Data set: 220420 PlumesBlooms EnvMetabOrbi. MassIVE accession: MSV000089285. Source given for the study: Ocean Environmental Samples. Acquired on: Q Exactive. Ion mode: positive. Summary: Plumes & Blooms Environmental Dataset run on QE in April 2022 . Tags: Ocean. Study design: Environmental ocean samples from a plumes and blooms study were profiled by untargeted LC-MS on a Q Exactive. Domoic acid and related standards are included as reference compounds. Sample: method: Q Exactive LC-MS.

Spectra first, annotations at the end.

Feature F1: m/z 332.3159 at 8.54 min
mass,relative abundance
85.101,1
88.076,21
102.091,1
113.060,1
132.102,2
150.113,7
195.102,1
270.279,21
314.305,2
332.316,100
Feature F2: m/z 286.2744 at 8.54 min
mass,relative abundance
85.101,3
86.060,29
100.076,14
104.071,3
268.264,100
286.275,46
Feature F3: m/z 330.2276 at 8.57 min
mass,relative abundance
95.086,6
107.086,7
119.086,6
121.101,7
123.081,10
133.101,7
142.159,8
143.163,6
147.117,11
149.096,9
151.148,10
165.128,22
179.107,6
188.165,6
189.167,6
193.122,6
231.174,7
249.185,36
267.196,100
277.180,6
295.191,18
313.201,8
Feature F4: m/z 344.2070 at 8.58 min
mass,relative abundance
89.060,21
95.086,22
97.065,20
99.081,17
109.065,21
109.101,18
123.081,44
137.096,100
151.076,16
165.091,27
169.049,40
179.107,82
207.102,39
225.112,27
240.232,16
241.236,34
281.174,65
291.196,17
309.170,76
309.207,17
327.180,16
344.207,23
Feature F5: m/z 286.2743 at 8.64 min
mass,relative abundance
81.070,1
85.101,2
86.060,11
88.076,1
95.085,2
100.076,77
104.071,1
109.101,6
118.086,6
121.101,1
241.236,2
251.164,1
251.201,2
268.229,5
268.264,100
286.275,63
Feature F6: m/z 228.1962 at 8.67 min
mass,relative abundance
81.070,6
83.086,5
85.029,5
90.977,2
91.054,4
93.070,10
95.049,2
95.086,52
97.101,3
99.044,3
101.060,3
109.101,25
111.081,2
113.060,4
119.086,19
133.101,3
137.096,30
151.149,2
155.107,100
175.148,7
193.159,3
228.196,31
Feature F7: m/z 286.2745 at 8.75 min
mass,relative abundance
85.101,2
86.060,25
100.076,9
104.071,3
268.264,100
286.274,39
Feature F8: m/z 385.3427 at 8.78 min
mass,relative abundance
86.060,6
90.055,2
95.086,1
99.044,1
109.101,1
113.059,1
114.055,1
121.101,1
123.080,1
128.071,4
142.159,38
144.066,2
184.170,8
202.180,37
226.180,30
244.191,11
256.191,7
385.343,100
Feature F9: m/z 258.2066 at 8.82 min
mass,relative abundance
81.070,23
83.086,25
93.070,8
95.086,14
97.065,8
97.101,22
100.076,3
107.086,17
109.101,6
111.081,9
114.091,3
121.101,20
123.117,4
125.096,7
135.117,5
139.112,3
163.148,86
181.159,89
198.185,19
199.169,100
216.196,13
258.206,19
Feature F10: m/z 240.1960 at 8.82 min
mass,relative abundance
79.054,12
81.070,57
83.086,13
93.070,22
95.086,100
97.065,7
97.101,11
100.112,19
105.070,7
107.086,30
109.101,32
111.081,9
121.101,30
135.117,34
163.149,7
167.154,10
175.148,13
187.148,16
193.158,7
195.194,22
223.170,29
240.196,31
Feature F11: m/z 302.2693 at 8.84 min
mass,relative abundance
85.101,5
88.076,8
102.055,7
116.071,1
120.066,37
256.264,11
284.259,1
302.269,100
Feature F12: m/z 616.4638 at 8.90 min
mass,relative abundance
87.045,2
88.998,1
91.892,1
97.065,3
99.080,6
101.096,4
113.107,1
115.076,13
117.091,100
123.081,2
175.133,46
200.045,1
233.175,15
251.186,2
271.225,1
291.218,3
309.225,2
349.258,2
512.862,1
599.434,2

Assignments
F1 (332.3159): Likely formula C19H41NO3 ([M+H]+, ion C19H42NO3+). Class: Organonitrogen compounds. Confidence 0.84.
Candidates, with the chance of each: CCCCCCCCCCCCCN(CCO)CCOCCO as [M+H]+ (in silico), p=19%; tris(2-hydroxyethyl)-tridecylazanium, CCCCCCCCCCCCC[N+](CCO)(CCO)CCO as [M]+, p=8%; something else, p=73%
Peak assignments: 85.101: C6H13+; 88.076: C4H10NO+; 102.091: C5H12NO+; 113.060: C6H9O2+; 132.102: C6H14NO2+; 150.113: C6H16NO3+; 270.279: C17H36NO+; 314.305: C19H40NO2+; 332.316: C19H42NO3+ (precursor)
F2 (286.2744): Likely formula C17H35NO2 ([M+H]+, ion C17H36NO2+).
Peak assignments: 86.060: C4H8NO+; 100.076: C5H10NO+; 268.264: C17H34NO+; 286.275: C17H36NO2+ (precursor)
F3 (330.2276): Composition C17H32NO5+; not identified further. Confidence 1.00.
Peak assignments: 95.086: C7H11+; 107.086: C8H11+; 119.086: C9H11+; 121.101: C9H13+; 123.081: C8H11O+; 133.101: C10H13+; 147.117: C11H15+; 149.096: C10H13O+; 151.148: C11H19+; 165.128: C11H17O+; 179.107: C11H15O2+; 188.165: C10H22NO2+; 231.174: C16H23O+; 249.185: C16H25O2+; 267.196: C16H27O3+; 277.180: C17H25O3+; 295.191: C17H27O4+; 313.201: C17H29O5+
F4 (344.2070): Composition C17H30NO6+; not identified further.
Peak assignments: 89.060: C4H9O2+; 95.086: C7H11+; 97.065: C6H9O+; 99.081: C6H11O+; 109.065: C7H9O+; 109.101: C8H13+; 123.081: C8H11O+; 137.096: C9H13O+; 151.076: C9H11O2+; 165.091: C10H13O2+; 169.049: C8H9O4+; 179.107: C11H15O2+; 225.112: C12H17O4+; 281.174: C16H25O4+; 309.170: C17H25O5+; 327.180: C17H27O6+; 344.207: C17H30NO6+ (precursor)
F5 (286.2743): Likely formula C17H35NO2 ([M+H]+, ion C17H36NO2+). Confidence 0.88.
Peak assignments: 86.060: C4H8NO+; 100.076: C5H10NO+; 109.101: C8H13+; 118.086: C5H12NO2+; 268.264: C17H34NO+; 286.275: C17H36NO2+ (precursor)
F6 (228.1962): Likely formula C13H22O2 ([M+NH4]+, ion C13H26NO2+). Confidence 0.94.
Peak assignments: 81.070: C6H9+; 83.086: C6H11+; 85.029: C4H5O2+; 93.070: C7H9+; 95.086: C7H11+; 109.101: C8H13+; 113.060: C6H9O2+; 119.086: C9H11+; 155.107: C9H15O2+; 175.148: C13H19+; 228.196: C13H26NO2+ (precursor)
F7 (286.2745): Likely formula C17H35NO2 ([M+H]+, ion C17H36NO2+).
Peak assignments: 86.060: C4H8NO+; 100.076: C5H10NO+; 268.264: C17H34NO+; 286.274: C17H36NO2+ (precursor)
F8 (385.3427): Likely formula C22H44N2O3 ([M+H]+, ion C22H45N2O3+).
Peak assignments: 86.060: C4H8NO+; 90.055: C3H8NO2+; 128.071: C6H10NO2+; 142.159: C9H20N+; 184.170: C11H22NO+; 202.180: C11H24NO2+; 226.180: C13H24NO2+; 244.191: C13H26NO3+; 256.191: C14H26NO3+; 385.343: C22H45N2O3+ (precursor)
F9 (258.2066): Composition C14H28NO3+; not identified further. Confidence 1.00.
Peak assignments: 81.070: C6H9+; 83.086: C6H11+; 93.070: C7H9+; 95.086: C7H11+; 97.065: C6H9O+; 97.101: C7H13+; 107.086: C8H11+; 109.101: C8H13+; 111.081: C7H11O+; 121.101: C9H13+; 123.117: C9H15+; 125.096: C8H13O+; 135.117: C10H15+; 163.148: C12H19+; 181.159: C12H21O+; 198.185: C12H24NO+; 199.169: C12H23O2+; 216.196: C12H26NO2+; 258.206: C14H28NO3+ (precursor)
F10 (240.1960): Composition C14H26NO2+; not identified further.
Peak assignments: 79.054: C6H7+; 81.070: C6H9+; 83.086: C6H11+; 93.070: C7H9+; 95.086: C7H11+; 97.065: C6H9O+; 97.101: C7H13+; 105.070: C8H9+; 107.086: C8H11+; 109.101: C8H13+; 111.081: C7H11O+; 121.101: C9H13+; 135.117: C10H15+; 163.149: C12H19+; 175.148: C13H19+; 187.148: C14H19+; 193.158: C13H21O+; 223.170: C14H23O2+; 240.196: C14H26NO2+ (precursor)
F11 (302.2693): Likely formula C17H35NO3 ([M+H]+, ion C17H36NO3+). Confidence 0.89.
Candidates for C17H35NO3 [M+H]+, with the chance of each: CCCCCCCCCCCCCNC(C(=O)O)C(C)O, p=10%; something else, p=90%
Peak assignments: 85.101: C6H13+; 88.076: C4H10NO+; 102.055: C4H8NO2+; 120.066: C4H10NO3+; 256.264: C16H34NO+; 302.269: C17H36NO3+ (precursor)
F12 (616.4638): [M+NH4]+ of C30H62O11: PPG (10), CC(O)COC(C)COC(C)COC(C)COC(C)COC(C)COC(C)COC(C)COC(C)COC(C)CO, or an isomer much like it. Class: Organooxygen compounds.
Candidates for C30H62O11 [M+NH4]+, with the chance of each: PPG (10), CC(O)COC(C)COC(C)COC(C)COC(C)COC(C)COC(C)COC(C)COC(C)COC(C)CO, p=48%; CC(O)COC(C)COC(C)COC(C)COC(C)COCC(C)OCC(C)OCC(C)OCC(C)OCC(C)O, p=10%; something else, p=42%
Peak assignments: 99.080: C6H11O+; 115.076: C6H11O2+; 117.091: C6H13O2+; 175.133: C9H19O3+; 233.175: C12H25O4+
